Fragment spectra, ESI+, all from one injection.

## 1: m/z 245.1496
[MZ 55.055 relInt 2 annotation C4H7+, MZ 56.050 relInt 1, MZ 72.081 relInt 1 annotation C4H10N+, MZ 83.049 relInt 1 annotation C5H7O+, MZ 84.081 relInt 1, MZ 86.096 relInt 1 annotation C5H12N+, MZ 100.076 relInt 26 annotation C5H10NO+, MZ 101.060 relInt 13 annotation C5H9O2+, MZ 118.086 relInt 17 annotation C5H12NO2+, MZ 126.037 relInt 2, MZ 127.050 relInt 1, MZ 128.054 relInt 1, MZ 142.032 relInt 2, MZ 145.097 relInt 4 annotation C6H13N2O2+, MZ 166.086 relInt 1, MZ 229.063 relInt 1, MZ 245.150 relInt 100 annotation C11H21N2O4+ precursor]
Annotation: Ion formula C11H21N2O4+; adduct and structure open. Retention time: 0.5 min.

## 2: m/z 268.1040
[MZ 117.055 relInt 4, MZ 137.046 relInt 14 annotation C5H5N4O+, MZ 152.057 relInt 100 annotation C5H6N5O+, MZ 153.060 relInt 6, MZ 198.124 relInt 15, MZ 211.108 relInt 8]
Annotation: Ion C10H14N5O4+, likely [M+H]+ of C10H13N5O4; structure open. Retention time: 0.4 min.
Possible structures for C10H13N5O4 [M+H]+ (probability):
- 2'-Deoxyguanosine, N=c1nc(O)c2ncn(C3CC(O)C(CO)O3)c2[nH]1 (0.22)
- O=c1[nH]c(NC2CC(O)C(CO)O2)nc2nc[nH]c12 (0.06)
- something else (0.72)

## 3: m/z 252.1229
[MZ 55.055 relInt 20 annotation C4H7+, MZ 59.050 relInt 3 annotation C3H7O+, MZ 72.081 relInt 2, MZ 81.034 relInt 2, MZ 83.049 relInt 7 annotation C5H7O+, MZ 84.081 relInt 2, MZ 87.044 relInt 4 annotation C4H7O2+, MZ 101.060 relInt 38 annotation C5H9O2+, MZ 136.076 relInt 2, MZ 137.046 relInt 3, MZ 152.071 relInt 54 annotation C8H10NO2+, MZ 153.074 relInt 5, MZ 154.086 relInt 2, MZ 162.091 relInt 5 annotation C10H12NO+, MZ 178.087 relInt 2, MZ 190.086 relInt 5 annotation C11H12NO2+, MZ 194.082 relInt 2 annotation C10H12NO3+, MZ 206.118 relInt 2 annotation C12H16NO2+, MZ 208.097 relInt 2, MZ 218.081 relInt 3 annotation C12H12NO3+, MZ 234.076 relInt 2, MZ 234.112 relInt 3 annotation C13H16NO3+, MZ 234.123 relInt 2, MZ 235.108 relInt 3, MZ 236.092 relInt 5 annotation C12H14NO4+, MZ 236.103 relInt 3, MZ 237.160 relInt 2, MZ 252.123 relInt 100 annotation C13H18NO4+ precursor]
Annotation: Ion formula C13H18NO4+; adduct and structure open. Retention time: 0.6 min.

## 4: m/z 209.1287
[MZ 55.055 relInt 48 annotation C4H7+, MZ 59.050 relInt 8 annotation C3H7O+, MZ 70.065 relInt 6 annotation C4H8N+, MZ 72.081 relInt 6 annotation C4H10N+, MZ 81.034 relInt 6 annotation C5H5O+, MZ 83.049 relInt 22 annotation C5H7O+, MZ 87.044 relInt 5 annotation C4H7O2+, MZ 96.044 relInt 10 annotation C5H6NO+, MZ 101.060 relInt 100 annotation C5H9O2+, MZ 102.063 relInt 6, MZ 108.044 relInt 6 annotation C6H6NO+, MZ 109.076 relInt 98 annotation C6H9N2+, MZ 110.060 relInt 18 annotation C6H8NO+, MZ 114.091 relInt 29 annotation C6H12NO+, MZ 121.089 relInt 8, MZ 123.068 relInt 6, MZ 124.039 relInt 10 annotation C6H6NO2+, MZ 149.060 relInt 12 annotation C9H9O2+, MZ 150.055 relInt 57 annotation C8H8NO2+, MZ 150.103 relInt 5, MZ 164.070 relInt 9 annotation C9H10NO2+, MZ 164.107 relInt 15 annotation C10H14NO+, MZ 167.081 relInt 6 annotation C8H11N2O2+, MZ 192.066 relInt 37, MZ 192.102 relInt 14 annotation C11H14NO2+, MZ 192.125 relInt 7, MZ 193.098 relInt 13 annotation C10H13N2O2+, MZ 209.129 relInt 96 annotation C11H17N2O2+ precursor]
Annotation: Tentative composition C11H17N2O2+. Retention time: 0.4 min.

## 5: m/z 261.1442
[MZ 70.065 relInt 4 annotation C4H8N+, MZ 81.034 relInt 3, MZ 84.045 relInt 4 annotation C4H6NO+, MZ 84.081 relInt 5 annotation C5H10N+, MZ 86.060 relInt 4, MZ 86.096 relInt 100 annotation C5H12N+, MZ 87.100 relInt 6, MZ 98.060 relInt 4, MZ 100.022 relInt 4, MZ 100.076 relInt 4 annotation C5H10NO+, MZ 101.060 relInt 6, MZ 116.071 relInt 7 annotation C5H10NO2+, MZ 118.086 relInt 7 annotation C5H12NO2+, MZ 130.050 relInt 7 annotation C5H8NO3+, MZ 146.027 relInt 7, MZ 148.061 relInt 22 annotation C5H10NO4+, MZ 261.144 relInt 15 annotation C11H21N2O5+ precursor]
Annotation: Tentative: Leu-Glu (C11H20N2O5, [M+H]+), CC(C)CC(N)C(=O)NC(CCC(=O)O)C(=O)O, or a close isomer. Retention time: 0.4 min.

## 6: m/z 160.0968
[MZ 55.055 relInt 6 annotation C4H7+, MZ 56.943 relInt 4, MZ 60.081 relInt 14 annotation C3H10N+, MZ 70.065 relInt 4 annotation C4H8N+, MZ 72.937 relInt 9, MZ 86.060 relInt 10 annotation C4H8NO+, MZ 86.096 relInt 4, MZ 90.948 relInt 5, MZ 97.065 relInt 4 annotation C6H9O+, MZ 98.060 relInt 65 annotation C5H8NO+, MZ 99.063 relInt 4, MZ 100.076 relInt 7 annotation C5H10NO+, MZ 101.060 relInt 25 annotation C5H9O2+, MZ 113.964 relInt 60, MZ 114.128 relInt 8, MZ 118.086 relInt 3, MZ 124.076 relInt 10 annotation C7H10NO+, MZ 131.974 relInt 18, MZ 141.959 relInt 5, MZ 142.086 relInt 100 annotation C7H12NO2+, MZ 143.090 relInt 8, MZ 160.097 relInt 34 annotation C7H14NO3+ precursor]
Annotation: Ion C7H14NO3+, likely [M+H]+ of C7H13NO3; structure open. Retention time: 0.4 min.
Possible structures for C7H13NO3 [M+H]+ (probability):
- 1-(2,3-dihydroxypropyl)pyrrolidin-2-one, O=C1CCCN1CC(O)CO (in silico) (0.12)
- something else (0.88)

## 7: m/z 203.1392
[MZ 60.045 relInt 5 annotation C2H6NO+, MZ 72.081 relInt 6 annotation C4H10N+, MZ 84.044 relInt 5 annotation C4H6NO+, MZ 86.060 relInt 5 annotation C4H8NO+, MZ 86.097 relInt 100 annotation C5H12N+, MZ 87.044 relInt 7 annotation C4H7O2+, MZ 88.039 relInt 11 annotation C3H6NO2+, MZ 97.029 relInt 19 annotation C5H5O2+, MZ 98.060 relInt 7 annotation C5H8NO+, MZ 100.076 relInt 70 annotation C5H10NO+, MZ 107.073 relInt 5, MZ 109.065 relInt 11 annotation C7H9O+, MZ 121.065 relInt 5 annotation C8H9O+, MZ 123.081 relInt 6 annotation C8H11O+, MZ 130.050 relInt 5 annotation C5H8NO3+, MZ 132.102 relInt 100 annotation C6H14NO2+, MZ 133.105 relInt 7, MZ 134.061 relInt 8, MZ 140.071 relInt 8 annotation C7H10NO2+, MZ 142.087 relInt 6 annotation C7H12NO2+, MZ 144.066 relInt 9 annotation C6H10NO3+, MZ 157.134 relInt 26 annotation C8H17N2O+, MZ 158.118 relInt 8 annotation C8H16NO2+, MZ 158.154 relInt 7, MZ 160.097 relInt 8 annotation C7H14NO3+, MZ 169.086 relInt 8, MZ 176.107 relInt 6, MZ 203.138 relInt 9 annotation C9H19N2O3+ precursor]
Annotation: Ion C9H19N2O3+, likely [M+H]+ of C9H18N2O3; structure open. Likely class: Carboxylic acids and derivatives. Retention time: 0.5 min.
Possible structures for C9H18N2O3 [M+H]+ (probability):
- Ala-Leu, CC(C)CC(NC(=O)C(C)N)C(=O)O (0.11)
- Ala-Ile, CCC(C)C(NC(=O)C(C)N)C(=O)O (0.08)
- something else (0.81)

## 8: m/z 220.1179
[MZ 69.070 relInt 3 annotation C5H9+, MZ 72.045 relInt 8 annotation C3H6NO+, MZ 85.065 relInt 7 annotation C5H9O+, MZ 86.097 relInt 3 annotation C5H12N+, MZ 90.055 relInt 100 annotation C3H8NO2+, MZ 91.058 relInt 4, MZ 95.049 relInt 4 annotation C6H7O+, MZ 98.024 relInt 8 annotation C4H4NO2+, MZ 103.075 relInt 7 annotation C5H11O2+, MZ 116.034 relInt 16 annotation C4H6NO3+, MZ 124.076 relInt 13 annotation C7H10NO+, MZ 142.087 relInt 5 annotation C7H12NO2+, MZ 174.113 relInt 3 annotation C8H16NO3+, MZ 176.118 relInt 3, MZ 184.097 relInt 26 annotation C9H14NO3+, MZ 202.108 relInt 34 annotation C9H16NO4+, MZ 203.111 relInt 4, MZ 220.118 relInt 39 annotation C9H18NO5+ precursor]
Annotation: [M+H]+ of pantothenic acid (C9H17NO5); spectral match. CC(C)(CO)C(O)C(=O)NCCC(=O)O. Belongs to Organic oxygen compounds > Organooxygen compounds. Retention time: 0.6 min.

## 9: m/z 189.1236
[MZ 81.070 relInt 4, MZ 84.045 relInt 3, MZ 86.097 relInt 100 annotation C5H12N+, MZ 87.100 relInt 6, MZ 97.065 relInt 4 annotation C6H9O+, MZ 100.076 relInt 35 annotation C5H10NO+, MZ 101.060 relInt 3, MZ 114.066 relInt 5, MZ 125.060 relInt 5 annotation C7H9O2+, MZ 126.092 relInt 12 annotation C7H12NO+, MZ 130.050 relInt 12 annotation C5H8NO3+, MZ 132.102 relInt 70 annotation C6H14NO2+, MZ 133.106 relInt 5, MZ 142.087 relInt 4, MZ 143.118 relInt 55 annotation C7H15N2O+, MZ 144.102 relInt 10 annotation C7H14NO2+, MZ 144.121 relInt 3, MZ 153.055 relInt 4, MZ 167.977 relInt 4, MZ 171.065 relInt 4, MZ 172.097 relInt 5 annotation C8H14NO3+, MZ 189.124 relInt 4 annotation C8H17N2O3+ precursor]
Annotation: Ion C8H17N2O3+, likely [M+H]+ of C8H16N2O3; structure open. Likely class: Carboxylic acids and derivatives. Retention time: 0.6 min.
Possible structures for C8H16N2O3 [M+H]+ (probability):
- Gly-Ile, CCC(C)C(NC(=O)CN)C(=O)O (0.17)
- Gly-Leu, CC(C)CC(NC(=O)CN)C(=O)O (0.09)
- something else (0.74)

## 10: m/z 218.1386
[MZ 55.055 relInt 11 annotation C4H7+, MZ 56.050 relInt 2 annotation C3H6N+, MZ 72.081 relInt 3 annotation C4H10N+, MZ 74.060 relInt 14 annotation C3H8NO+, MZ 83.049 relInt 5 annotation C5H7O+, MZ 84.081 relInt 3 annotation C5H10N+, MZ 86.060 relInt 3 annotation C4H8NO+, MZ 86.096 relInt 2 annotation C5H12N+, MZ 100.076 relInt 8 annotation C5H10NO+, MZ 101.060 relInt 39 annotation C5H9O2+, MZ 102.063 relInt 2, MZ 104.107 relInt 3 annotation C5H14NO+, MZ 112.076 relInt 3 annotation C6H10NO+, MZ 114.055 relInt 6 annotation C5H8NO2+, MZ 118.086 relInt 14 annotation C5H12NO2+, MZ 125.024 relInt 2, MZ 125.060 relInt 2 annotation C7H9O2+, MZ 126.092 relInt 2 annotation C7H12NO+, MZ 138.092 relInt 8 annotation C8H12NO+, MZ 154.123 relInt 7 annotation C9H16NO+, MZ 159.065 relInt 2 annotation C7H11O4+, MZ 172.043 relInt 5, MZ 172.097 relInt 2 annotation C8H14NO3+, MZ 173.129 relInt 2, MZ 182.118 relInt 18 annotation C10H16NO2+, MZ 183.121 relInt 2, MZ 200.092 relInt 2, MZ 218.139 relInt 100 annotation C10H20NO4+ precursor]
Annotation: Ion formula C10H20NO4+; adduct and structure open. Retention time: 0.4 min.

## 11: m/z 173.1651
[MZ 71.049 relInt 7 annotation C4H7O+, MZ 72.081 relInt 5 annotation C4H10N+, MZ 86.096 relInt 100 annotation C5H12N+, MZ 87.100 relInt 6, MZ 100.076 relInt 9 annotation C5H10NO+, MZ 103.123 relInt 7 annotation C5H15N2+, MZ 114.091 relInt 18 annotation C6H12NO+, MZ 128.071 relInt 3, MZ 131.118 relInt 10 annotation C6H15N2O+, MZ 156.138 relInt 42 annotation C9H18NO+, MZ 157.142 relInt 5, MZ 173.165 relInt 51 annotation C9H21N2O+ precursor]
Annotation: Ion C9H21N2O+, likely [M+H]+ of C9H20N2O; structure open. Likely class: Carboximidic acids and derivatives. Retention time: 0.5 min.

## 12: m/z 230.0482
[MZ 58.995 relInt 5 annotation C2H3S+, MZ 70.065 relInt 22 annotation C4H8N+, MZ 71.049 relInt 3, MZ 84.081 relInt 5 annotation C5H10N+, MZ 86.060 relInt 4 annotation C4H8NO+, MZ 100.022 relInt 3, MZ 115.021 relInt 10 annotation C5H7OS+, MZ 115.050 relInt 6, MZ 116.071 relInt 3, MZ 124.076 relInt 3, MZ 126.055 relInt 25 annotation C6H8NO2+, MZ 129.102 relInt 6, MZ 130.087 relInt 3, MZ 138.038 relInt 5 annotation C7H8NS+, MZ 140.071 relInt 7 annotation C7H10NO2+, MZ 156.048 relInt 9 annotation C7H10NOS+, MZ 158.027 relInt 5 annotation C6H8NO2S+, MZ 166.032 relInt 5 annotation C8H8NOS+, MZ 184.043 relInt 100 annotation C8H10NO2S+, MZ 185.046 relInt 10, MZ 185.092 relInt 28, MZ 202.054 relInt 4, MZ 212.038 relInt 3, MZ 212.092 relInt 3, MZ 213.087 relInt 4, MZ 230.048 relInt 97 annotation C9H12NO4S+ precursor]
Annotation: Ion formula C9H12NO4S+; adduct and structure open. Likely class: Carboxylic acids and derivatives. Retention time: 0.6 min.

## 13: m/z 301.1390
[MZ 70.065 relInt 17 annotation C4H8N+, MZ 72.081 relInt 6 annotation C4H10N+, MZ 84.045 relInt 10 annotation C4H6NO+, MZ 84.081 relInt 6 annotation C5H10N+, MZ 86.096 relInt 4 annotation C5H12N+, MZ 89.060 relInt 3, MZ 96.044 relInt 4, MZ 98.060 relInt 13 annotation C5H8NO+, MZ 100.076 relInt 4 annotation C5H10NO+, MZ 110.060 relInt 4, MZ 112.076 relInt 5 annotation C6H10NO+, MZ 114.066 relInt 6, MZ 116.071 relInt 46 annotation C5H10NO2+, MZ 128.071 relInt 58 annotation C6H10NO2+, MZ 129.074 relInt 4, MZ 138.092 relInt 4, MZ 140.071 relInt 30 annotation C7H10NO2+, MZ 158.081 relInt 10 annotation C7H12NO3+, MZ 158.092 relInt 5, MZ 181.097 relInt 4 annotation C9H13N2O2+, MZ 192.066 relInt 4 annotation C10H10NO3+, MZ 209.092 relInt 5 annotation C10H13N2O3+, MZ 227.103 relInt 24 annotation C10H15N2O4+, MZ 239.102 relInt 15 annotation C11H15N2O4+, MZ 254.138 relInt 5, MZ 283.129 relInt 100 annotation C13H19N2O5+, MZ 284.132 relInt 16, MZ 301.139 relInt 25 annotation C13H21N2O6+ precursor]
Annotation: Ion C13H21N2O6+, likely [M+H]+ of C13H20N2O6; structure open. Retention time: 0.5 min.

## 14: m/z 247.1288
[MZ 70.065 relInt 13 annotation C4H8N+, MZ 72.081 relInt 74 annotation C4H10N+, MZ 81.034 relInt 8 annotation C5H5O+, MZ 84.044 relInt 46 annotation C4H6NO+, MZ 84.081 relInt 8 annotation C5H10N+, MZ 86.060 relInt 18 annotation C4H8NO+, MZ 86.096 relInt 100 annotation C5H12N+, MZ 98.060 relInt 24 annotation C5H8NO+, MZ 99.044 relInt 8 annotation C5H7O2+, MZ 100.076 relInt 13 annotation C5H10NO+, MZ 101.060 relInt 10 annotation C5H9O2+, MZ 102.055 relInt 15 annotation C4H8NO2+, MZ 118.086 relInt 49 annotation C5H12NO2+, MZ 128.071 relInt 10 annotation C6H10NO2+, MZ 130.050 relInt 10 annotation C5H8NO3+, MZ 148.061 relInt 14 annotation C5H10NO4+, MZ 183.113 relInt 89 annotation C9H15N2O2+, MZ 184.043 relInt 15, MZ 184.117 relInt 10, MZ 202.054 relInt 10, MZ 202.108 relInt 8 annotation C9H16NO4+, MZ 228.134 relInt 9, MZ 229.118 relInt 46 annotation C10H17N2O4+, MZ 230.048 relInt 21, MZ 230.102 relInt 28 annotation C10H16NO5+, MZ 230.120 relInt 8, MZ 230.138 relInt 10, MZ 247.127 relInt 15 annotation C10H19N2O5+ precursor]
Annotation: Ion C10H19N2O5+, likely [M+H]+ of C10H18N2O5; structure open. Likely class: Carboxylic acids and derivatives. Retention time: 0.4 min.
Possible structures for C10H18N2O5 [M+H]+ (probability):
- H-glu-val-oh, CC(C)C(NC(=O)C(N)CCC(=O)O)C(=O)O (0.49)
- gamma-glutamylvaline, CC(C)C(NC(=O)CCC(N)C(=O)O)C(=O)O (0.09)
- something else (0.42)

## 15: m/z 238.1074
[MZ 55.055 relInt 6 annotation C4H7+, MZ 70.065 relInt 5 annotation C4H8N+, MZ 83.049 relInt 9 annotation C5H7O+, MZ 84.044 relInt 3 annotation C4H6NO+, MZ 84.081 relInt 5 annotation C5H10N+, MZ 87.044 relInt 4 annotation C4H7O2+, MZ 96.044 relInt 7 annotation C5H6NO+, MZ 101.060 relInt 8 annotation C5H9O2+, MZ 108.044 relInt 4 annotation C6H6NO+, MZ 111.044 relInt 32 annotation C6H7O2+, MZ 130.050 relInt 4 annotation C5H8NO3+, MZ 130.086 relInt 14 annotation C6H12NO2+, MZ 136.076 relInt 5 annotation C8H10NO+, MZ 138.055 relInt 7 annotation C7H8NO2+, MZ 139.087 relInt 3, MZ 150.054 relInt 3 annotation C8H8NO2+, MZ 152.071 relInt 4 annotation C8H10NO2+, MZ 166.087 relInt 4 annotation C9H12NO2+, MZ 179.056 relInt 8, MZ 191.118 relInt 4, MZ 192.102 relInt 6 annotation C11H14NO2+, MZ 193.098 relInt 6, MZ 194.081 relInt 9 annotation C10H12NO3+, MZ 220.097 relInt 8 annotation C12H14NO3+, MZ 222.076 relInt 5 annotation C11H12NO4+, MZ 222.113 relInt 5, MZ 224.090 relInt 22, MZ 238.107 relInt 100 annotation C12H16NO4+ precursor]
Annotation: Ion formula C12H16NO4+; adduct and structure open. Retention time: 0.4 min.

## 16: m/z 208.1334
[MZ 55.055 relInt 21 annotation C4H7+, MZ 59.050 relInt 6 annotation C3H7O+, MZ 70.065 relInt 7 annotation C4H8N+, MZ 81.034 relInt 3 annotation C5H5O+, MZ 83.049 relInt 7 annotation C5H7O+, MZ 87.044 relInt 12 annotation C4H7O2+, MZ 89.060 relInt 5, MZ 96.044 relInt 2, MZ 101.060 relInt 35 annotation C5H9O2+, MZ 103.039 relInt 11, MZ 103.075 relInt 2, MZ 108.081 relInt 71 annotation C7H10N+, MZ 109.076 relInt 4, MZ 109.084 relInt 4, MZ 110.060 relInt 16 annotation C6H8NO+, MZ 163.096 relInt 4, MZ 164.107 relInt 6 annotation C10H14NO+, MZ 181.097 relInt 4, MZ 190.087 relInt 3, MZ 192.066 relInt 2, MZ 208.133 relInt 100 annotation C12H18NO2+ precursor]
Annotation: Ion formula C12H18NO2+; adduct and structure open. Retention time: 0.6 min.

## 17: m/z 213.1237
[MZ 70.065 relInt 14 annotation C4H8N+, MZ 72.081 relInt 11 annotation C4H10N+, MZ 86.060 relInt 8 annotation C4H8NO+, MZ 87.044 relInt 11 annotation C4H7O2+, MZ 89.060 relInt 96 annotation C4H9O2+, MZ 90.063 relInt 9, MZ 101.060 relInt 10 annotation C5H9O2+, MZ 116.071 relInt 18 annotation C5H10NO2+, MZ 121.076 relInt 11 annotation C7H9N2+, MZ 126.055 relInt 15 annotation C6H8NO2+, MZ 133.076 relInt 12 annotation C8H9N2+, MZ 133.086 relInt 42 annotation C6H13O3+, MZ 167.081 relInt 13 annotation C8H11N2O2+, MZ 167.129 relInt 16, MZ 170.080 relInt 12, MZ 177.102 relInt 80 annotation C10H13N2O+, MZ 178.086 relInt 11 annotation C10H12NO2+, MZ 178.106 relInt 9, MZ 185.104 relInt 32, MZ 194.093 relInt 9, MZ 195.113 relInt 100 annotation C10H15N2O2+, MZ 195.123 relInt 52, MZ 196.061 relInt 10, MZ 196.097 relInt 38 annotation C10H14NO3+, MZ 196.117 relInt 10, MZ 196.126 relInt 9, MZ 198.076 relInt 23, MZ 213.124 relInt 92 annotation C10H17N2O3+ precursor]
Annotation: Ion C10H17N2O3+, likely [M+H]+ of C10H16N2O3; structure open. Retention time: 0.5 min.
Possible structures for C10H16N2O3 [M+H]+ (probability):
- OCCc1cnc(CCO)c(CCO)n1 (in silico) (0.13)
- something else (0.87)

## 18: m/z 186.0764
[MZ 84.044 relInt 4, MZ 112.076 relInt 22 annotation C6H10NO+, MZ 140.071 relInt 100 annotation C7H10NO2+, MZ 141.074 relInt 8, MZ 169.061 relInt 4, MZ 170.081 relInt 5, MZ 186.076 relInt 13 annotation C8H12NO4+ precursor]
Annotation: Ion formula C8H12NO4+; adduct and structure open. Retention time: 0.4 min.
Possible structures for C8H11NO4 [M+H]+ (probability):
- 1-(2-oxopropanoyl)pyrrolidine-2-carboxylic acid, CC(=O)C(=O)N1CCCC1C(=O)O (0.23)
- something else (0.77)

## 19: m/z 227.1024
[MZ 70.065 relInt 100 annotation C4H8N+, MZ 71.069 relInt 4, MZ 84.044 relInt 21 annotation C4H6NO+, MZ 116.071 relInt 4 annotation C5H10NO2+, MZ 181.097 relInt 43 annotation C9H13N2O2+, MZ 182.101 relInt 5, MZ 209.092 relInt 46 annotation C10H13N2O3+, MZ 210.096 relInt 5, MZ 227.102 relInt 17 annotation C10H15N2O4+ precursor]
Annotation: Ion formula C10H15N2O4+; adduct and structure open. Likely class: Carboxylic acids and derivatives. Retention time: 0.5 min.

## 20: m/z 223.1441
[MZ 55.055 relInt 41 annotation C4H7+, MZ 59.050 relInt 7 annotation C3H7O+, MZ 83.049 relInt 15 annotation C5H7O+, MZ 101.060 relInt 79 annotation C5H9O2+, MZ 102.063 relInt 5, MZ 108.044 relInt 10 annotation C6H6NO+, MZ 112.051 relInt 40, MZ 114.066 relInt 4, MZ 122.060 relInt 6 annotation C7H8NO+, MZ 123.092 relInt 100 annotation C7H11N2+, MZ 124.095 relInt 8, MZ 125.071 relInt 9 annotation C6H9N2O+, MZ 146.060 relInt 4, MZ 155.975 relInt 3, MZ 160.039 relInt 10, MZ 162.055 relInt 13, MZ 164.082 relInt 13, MZ 178.050 relInt 3, MZ 178.086 relInt 51 annotation C10H12NO2+, MZ 188.034 relInt 4, MZ 206.045 relInt 16, MZ 206.081 relInt 23, MZ 206.092 relInt 65, MZ 207.096 relInt 4, MZ 207.113 relInt 5 annotation C11H15N2O2+, MZ 223.144 relInt 95 annotation C12H19N2O2+ precursor]
Annotation: Ion formula C12H19N2O2+; adduct and structure open. Retention time: 0.4 min.

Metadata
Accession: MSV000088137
